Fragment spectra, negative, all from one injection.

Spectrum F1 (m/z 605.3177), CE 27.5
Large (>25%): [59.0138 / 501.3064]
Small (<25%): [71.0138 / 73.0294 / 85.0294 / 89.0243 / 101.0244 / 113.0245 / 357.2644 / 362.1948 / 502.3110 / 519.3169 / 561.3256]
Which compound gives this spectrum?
Composition C29H49O13-; not identified further.
Peak formulas, by exact mass: m/z 59.0138 C2H3O2- | m/z 71.0138 C3H3O2- | m/z 73.0294 C3H5O2- | m/z 85.0294 C4H5O2- | m/z 89.0243 C3H5O3- | m/z 101.0244 C4H5O3- | m/z 113.0245 C5H5O3- | m/z 357.2644 C20H37O5- | m/z 501.3064 C26H45O9- loss of C3H4O4 | m/z 519.3169 C26H47O10- loss of C3H2O3

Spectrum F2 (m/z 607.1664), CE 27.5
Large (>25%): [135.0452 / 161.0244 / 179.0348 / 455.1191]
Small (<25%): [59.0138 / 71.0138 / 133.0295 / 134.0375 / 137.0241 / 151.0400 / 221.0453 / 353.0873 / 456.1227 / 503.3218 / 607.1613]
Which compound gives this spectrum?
Ion C28H31O15-, likely [M-H]- of C28H32O15; structure open.
Peak formulas, by exact mass: m/z 59.0138 C2H3O2- | m/z 71.0138 C3H3O2- | m/z 133.0295 C8H5O2- | m/z 135.0452 C8H7O2- | m/z 137.0241 C7H5O3- | m/z 151.0400 C8H7O3- | m/z 161.0244 C9H5O3- | m/z 179.0348 C9H7O4- | m/z 221.0453 C11H9O5- | m/z 353.0873 C16H17O9- | m/z 455.1191 C20H23O12- loss of C8H8O3 | m/z 607.1613 C28H31O15- (precursor)

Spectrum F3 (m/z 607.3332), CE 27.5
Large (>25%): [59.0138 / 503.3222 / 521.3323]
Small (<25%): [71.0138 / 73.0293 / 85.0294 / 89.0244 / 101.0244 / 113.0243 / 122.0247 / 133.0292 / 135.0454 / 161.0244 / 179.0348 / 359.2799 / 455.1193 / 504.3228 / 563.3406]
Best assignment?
Ion C29H51O13-, likely [M-H]- of C29H52O13; structure open.
Peak formulas, by exact mass: m/z 59.0138 C2H3O2- | m/z 71.0138 C3H3O2- | m/z 73.0293 C3H5O2- | m/z 85.0294 C4H5O2- | m/z 89.0244 C3H5O3- | m/z 101.0244 C4H5O3- | m/z 113.0243 C5H5O3- | m/z 133.0292 C8H5O2- | m/z 135.0454 C8H7O2- | m/z 161.0244 C9H5O3- | m/z 179.0348 C9H7O4- | m/z 359.2799 C20H39O5- | m/z 503.3222 C26H47O9- loss of C3H4O4 | m/z 521.3323 C26H49O10- loss of C3H2O3

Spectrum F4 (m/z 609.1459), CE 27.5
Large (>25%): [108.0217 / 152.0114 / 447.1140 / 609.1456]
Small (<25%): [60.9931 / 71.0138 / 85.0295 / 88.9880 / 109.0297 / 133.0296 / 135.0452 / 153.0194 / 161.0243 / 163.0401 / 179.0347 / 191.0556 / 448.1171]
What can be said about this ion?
Ion C27H29O16-, likely [M-H]- of C27H30O16; structure open.
Peak formulas, by exact mass: m/z 60.9931 CHO3- | m/z 71.0138 C3H3O2- | m/z 85.0295 C4H5O2- | m/z 88.9880 C2HO4- | m/z 108.0217 C6H4O2-• | m/z 109.0297 C6H5O2- | m/z 133.0296 C8H5O2- | m/z 135.0452 C8H7O2- | m/z 152.0114 C7H4O4-• | m/z 153.0194 C7H5O4- | m/z 161.0243 C9H5O3- | m/z 163.0401 C9H7O3- | m/z 179.0347 C9H7O4- | m/z 191.0556 C7H11O6- | m/z 447.1140 C18H23O13- loss of C9H6O3 | m/z 609.1456 C27H29O16- (precursor)

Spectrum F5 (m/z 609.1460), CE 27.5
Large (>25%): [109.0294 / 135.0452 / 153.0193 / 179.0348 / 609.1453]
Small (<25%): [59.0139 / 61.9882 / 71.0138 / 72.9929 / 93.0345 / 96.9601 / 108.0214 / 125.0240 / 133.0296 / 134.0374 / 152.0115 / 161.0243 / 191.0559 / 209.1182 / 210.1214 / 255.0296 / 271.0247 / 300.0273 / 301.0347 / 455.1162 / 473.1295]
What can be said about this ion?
Ion C27H29O16-, likely [M-H]- of C27H30O16; structure open.
Peak formulas, by exact mass: m/z 59.0139 C2H3O2- | m/z 71.0138 C3H3O2- | m/z 72.9929 C2HO3- | m/z 93.0345 C6H5O- | m/z 109.0294 C6H5O2- | m/z 125.0240 C6H5O3- | m/z 133.0296 C8H5O2- | m/z 135.0452 C8H7O2- | m/z 153.0193 C7H5O4- | m/z 161.0243 C9H5O3- | m/z 179.0348 C9H7O4- | m/z 191.0559 C7H11O6- | m/z 209.1182 C12H17O3- | m/z 300.0273 C15H8O7-• | m/z 473.1295 C20H25O13- loss of C7H4O3 | m/z 609.1453 C27H29O16- (precursor)

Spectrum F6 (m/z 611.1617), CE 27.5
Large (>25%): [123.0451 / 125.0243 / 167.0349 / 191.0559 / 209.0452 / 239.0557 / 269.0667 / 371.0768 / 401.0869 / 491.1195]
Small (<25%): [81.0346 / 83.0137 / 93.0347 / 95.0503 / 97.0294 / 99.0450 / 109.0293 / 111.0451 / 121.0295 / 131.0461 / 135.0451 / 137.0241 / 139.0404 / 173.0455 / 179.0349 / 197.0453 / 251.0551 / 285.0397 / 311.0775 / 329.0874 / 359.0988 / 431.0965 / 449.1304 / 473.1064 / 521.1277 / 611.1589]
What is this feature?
Ion C27H31O16-, likely [M-H]- of C27H32O16; structure open.
Peak formulas, by exact mass: m/z 81.0346 C5H5O- | m/z 83.0137 C4H3O2- | m/z 93.0347 C6H5O- | m/z 95.0503 C6H7O- | m/z 97.0294 C5H5O2- | m/z 99.0450 C5H7O2- | m/z 109.0293 C6H5O2- | m/z 111.0451 C6H7O2- | m/z 121.0295 C7H5O2- | m/z 123.0451 C7H7O2- | m/z 125.0243 C6H5O3- | m/z 135.0451 C8H7O2- | m/z 137.0241 C7H5O3- | m/z 139.0404 C7H7O3- | m/z 167.0349 C8H7O4- | m/z 173.0455 C7H9O5- | m/z 179.0349 C9H7O4- | m/z 191.0559 C7H11O6- | m/z 197.0453 C9H9O5- | m/z 209.0452 C10H9O5- | m/z 239.0557 C11H11O6- | m/z 269.0667 C12H13O7- | m/z 311.0775 C14H15O8- | m/z 329.0874 C14H17O9- | m/z 359.0988 C15H19O10- | m/z 371.0768 C19H15O8- | m/z 449.1304 C18H25O13- loss of C9H6O3 | m/z 491.1195 C23H23O12- loss of C4H8O4 | m/z 611.1589 C27H31O16- (precursor)

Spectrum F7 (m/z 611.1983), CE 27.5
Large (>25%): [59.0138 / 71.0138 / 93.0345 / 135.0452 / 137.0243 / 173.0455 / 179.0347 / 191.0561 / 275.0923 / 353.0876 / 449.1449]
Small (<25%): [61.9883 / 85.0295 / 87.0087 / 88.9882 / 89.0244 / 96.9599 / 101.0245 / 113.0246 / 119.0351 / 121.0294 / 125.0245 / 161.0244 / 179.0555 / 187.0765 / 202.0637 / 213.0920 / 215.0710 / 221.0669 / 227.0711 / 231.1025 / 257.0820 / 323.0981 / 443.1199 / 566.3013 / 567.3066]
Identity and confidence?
Ion formula probably C28H35O15-.
Peak formulas, by exact mass: m/z 59.0138 C2H3O2- | m/z 71.0138 C3H3O2- | m/z 85.0295 C4H5O2- | m/z 87.0087 C3H3O3- | m/z 88.9882 C2HO4- | m/z 89.0244 C3H5O3- | m/z 93.0345 C6H5O- | m/z 101.0245 C4H5O3- | m/z 113.0246 C5H5O3- | m/z 119.0351 C4H7O4- | m/z 121.0294 C7H5O2- | m/z 125.0245 C6H5O3- | m/z 135.0452 C8H7O2- | m/z 137.0243 C7H5O3- | m/z 161.0244 C9H5O3- | m/z 173.0455 C7H9O5- | m/z 179.0347 C9H7O4- | m/z 179.0555 C6H11O6- | m/z 187.0765 C12H11O2- | m/z 191.0561 C7H11O6- | m/z 213.0920 C14H13O2- | m/z 215.0710 C13H11O3- | m/z 221.0669 C8H13O7- | m/z 227.0711 C14H11O3- | m/z 231.1025 C14H15O3- | m/z 257.0820 C15H13O4- | m/z 275.0923 C15H15O5- | m/z 323.0981 C12H19O10- | m/z 353.0876 C16H17O9- | m/z 443.1199 C19H23O12- loss of C9H12O3 | m/z 449.1449 C22H25O10- loss of C6H10O5

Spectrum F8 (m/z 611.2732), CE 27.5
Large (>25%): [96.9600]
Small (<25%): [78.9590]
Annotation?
Unassigned.

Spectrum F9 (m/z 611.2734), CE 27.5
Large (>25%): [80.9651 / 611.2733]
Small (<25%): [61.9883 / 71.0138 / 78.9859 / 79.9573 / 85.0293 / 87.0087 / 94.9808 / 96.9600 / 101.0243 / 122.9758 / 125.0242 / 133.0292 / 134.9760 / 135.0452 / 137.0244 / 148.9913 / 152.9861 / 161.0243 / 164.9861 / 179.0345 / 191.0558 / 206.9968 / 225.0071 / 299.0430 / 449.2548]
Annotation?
Composition C27H47O13S-; not identified further.
Peak formulas, by exact mass: m/z 71.0138 C3H3O2- | m/z 78.9859 CH3O2S- | m/z 80.9651 HO3S- | m/z 85.0293 C4H5O2- | m/z 87.0087 C3H3O3- | m/z 94.9808 CH3O3S- | m/z 96.9600 HO4S- | m/z 101.0243 C4H5O3- | m/z 122.9758 C2H3O4S- | m/z 125.0242 C6H5O3- | m/z 133.0292 C8H5O2- | m/z 134.9760 C3H3O4S- | m/z 135.0452 C8H7O2- | m/z 137.0244 C7H5O3- | m/z 148.9913 C4H5O4S- | m/z 152.9861 C3H5O5S- | m/z 161.0243 C9H5O3- | m/z 164.9861 C4H5O5S- | m/z 179.0345 C9H7O4- | m/z 191.0558 C7H11O6- | m/z 206.9968 C6H7O6S- | m/z 225.0071 C6H9O7S- | m/z 449.2548 C25H37O7- loss of C2H10O6S | m/z 611.2733 C27H47O13S- (precursor)

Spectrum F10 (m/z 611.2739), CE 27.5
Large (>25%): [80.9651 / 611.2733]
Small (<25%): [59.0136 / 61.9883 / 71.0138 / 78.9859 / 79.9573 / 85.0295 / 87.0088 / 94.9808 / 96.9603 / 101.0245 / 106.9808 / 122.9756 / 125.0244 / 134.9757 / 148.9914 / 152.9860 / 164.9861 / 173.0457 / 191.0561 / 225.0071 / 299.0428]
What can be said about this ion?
Composition C27H47O13S-; not identified further.
Peak formulas, by exact mass: m/z 59.0136 C2H3O2- | m/z 71.0138 C3H3O2- | m/z 78.9859 CH3O2S- | m/z 80.9651 HO3S- | m/z 85.0295 C4H5O2- | m/z 87.0088 C3H3O3- | m/z 94.9808 CH3O3S- | m/z 96.9603 HO4S- | m/z 101.0245 C4H5O3- | m/z 106.9808 C2H3O3S- | m/z 122.9756 C2H3O4S- | m/z 125.0244 C6H5O3- | m/z 134.9757 C3H3O4S- | m/z 148.9914 C4H5O4S- | m/z 152.9860 C3H5O5S- | m/z 164.9861 C4H5O5S- | m/z 173.0457 C7H9O5- | m/z 191.0561 C7H11O6- | m/z 225.0071 C6H9O7S- | m/z 611.2733 C27H47O13S- (precursor)

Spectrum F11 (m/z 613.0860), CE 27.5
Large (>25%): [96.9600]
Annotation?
Ion C25H25O16S-, likely [M-H]- of C25H26O16S; structure open. Likely class: Organooxygen compounds.
Peak formulas, by exact mass: m/z 96.9600 HO4S-

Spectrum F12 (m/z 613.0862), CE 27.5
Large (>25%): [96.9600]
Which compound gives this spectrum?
Ion C25H25O16S-, likely [M-H]- of C25H26O16S; structure open. Likely class: Organooxygen compounds.
Peak formulas, by exact mass: m/z 96.9600 HO4S-

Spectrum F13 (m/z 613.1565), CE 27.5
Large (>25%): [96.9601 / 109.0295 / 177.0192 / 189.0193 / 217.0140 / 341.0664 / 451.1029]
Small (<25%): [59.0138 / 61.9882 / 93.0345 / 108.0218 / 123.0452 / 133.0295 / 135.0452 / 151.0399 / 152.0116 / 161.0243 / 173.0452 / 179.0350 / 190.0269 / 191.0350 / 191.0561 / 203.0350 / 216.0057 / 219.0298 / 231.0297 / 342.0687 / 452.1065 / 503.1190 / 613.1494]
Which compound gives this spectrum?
Composition C30H29O14-; not identified further.
Peak formulas, by exact mass: m/z 59.0138 C2H3O2- | m/z 93.0345 C6H5O- | m/z 109.0295 C6H5O2- | m/z 123.0452 C7H7O2- | m/z 133.0295 C8H5O2- | m/z 135.0452 C8H7O2- | m/z 151.0399 C8H7O3- | m/z 152.0116 C7H4O4-• | m/z 161.0243 C9H5O3- | m/z 173.0452 C7H9O5- | m/z 177.0192 C9H5O4- | m/z 179.0350 C9H7O4- | m/z 190.0269 C10H6O4-• | m/z 191.0350 C10H7O4- | m/z 191.0561 C7H11O6- | m/z 203.0350 C11H7O4- | m/z 219.0298 C11H7O5- | m/z 231.0297 C12H7O5- | m/z 341.0664 C18H13O7- | m/z 451.1029 C24H19O9- loss of C6H10O5 | m/z 503.1190 C24H23O12- loss of C6H6O2

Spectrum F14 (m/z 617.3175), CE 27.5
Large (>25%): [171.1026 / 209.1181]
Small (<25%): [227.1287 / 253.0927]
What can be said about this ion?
Ion C30H49O13-, likely [M-H]- of C30H50O13; structure open. Likely class: Fatty Acyls.
Peak formulas, by exact mass: m/z 171.1026 C9H15O3- | m/z 209.1181 C12H17O3- | m/z 227.1287 C12H19O4- | m/z 253.0927 C9H17O8-

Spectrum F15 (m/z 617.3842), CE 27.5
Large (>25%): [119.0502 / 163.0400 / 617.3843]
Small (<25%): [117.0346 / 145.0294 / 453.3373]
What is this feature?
Composition C39H53O6-; not identified further. Likely class: Prenol lipids.
Peak formulas, by exact mass: m/z 117.0346 C8H5O- | m/z 119.0502 C8H7O- | m/z 145.0294 C9H5O2- | m/z 163.0400 C9H7O3- | m/z 453.3373 C30H45O3- loss of C9H8O3 | m/z 617.3843 C39H53O6- (precursor)

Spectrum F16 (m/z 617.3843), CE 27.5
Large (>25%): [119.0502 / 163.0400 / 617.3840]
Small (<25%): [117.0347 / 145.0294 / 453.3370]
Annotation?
Composition C39H53O6-; not identified further. Likely class: Prenol lipids.
Peak formulas, by exact mass: m/z 117.0347 C8H5O- | m/z 119.0502 C8H7O- | m/z 145.0294 C9H5O2- | m/z 163.0400 C9H7O3- | m/z 453.3370 C30H45O3- loss of C9H8O3 | m/z 617.3840 C39H53O6- (precursor)

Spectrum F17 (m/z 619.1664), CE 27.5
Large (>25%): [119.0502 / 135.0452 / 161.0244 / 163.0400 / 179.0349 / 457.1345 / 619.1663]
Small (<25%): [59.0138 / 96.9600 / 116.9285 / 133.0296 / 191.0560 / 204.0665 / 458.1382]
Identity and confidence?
Composition C29H31O15-; not identified further.
Peak formulas, by exact mass: m/z 59.0138 C2H3O2- | m/z 119.0502 C8H7O- | m/z 133.0296 C8H5O2- | m/z 135.0452 C8H7O2- | m/z 161.0244 C9H5O3- | m/z 163.0400 C9H7O3- | m/z 179.0349 C9H7O4- | m/z 191.0560 C7H11O6- | m/z 457.1345 C20H25O12- loss of C9H6O3 | m/z 619.1663 C29H31O15- (precursor)

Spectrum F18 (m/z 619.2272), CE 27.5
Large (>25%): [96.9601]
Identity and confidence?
Not annotated.

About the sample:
Source given for the study: Coffea arabica
Instrument: Q Exactive
Project: Reference metabolome of Coffea arabica, several tissues, redundant spectra removed
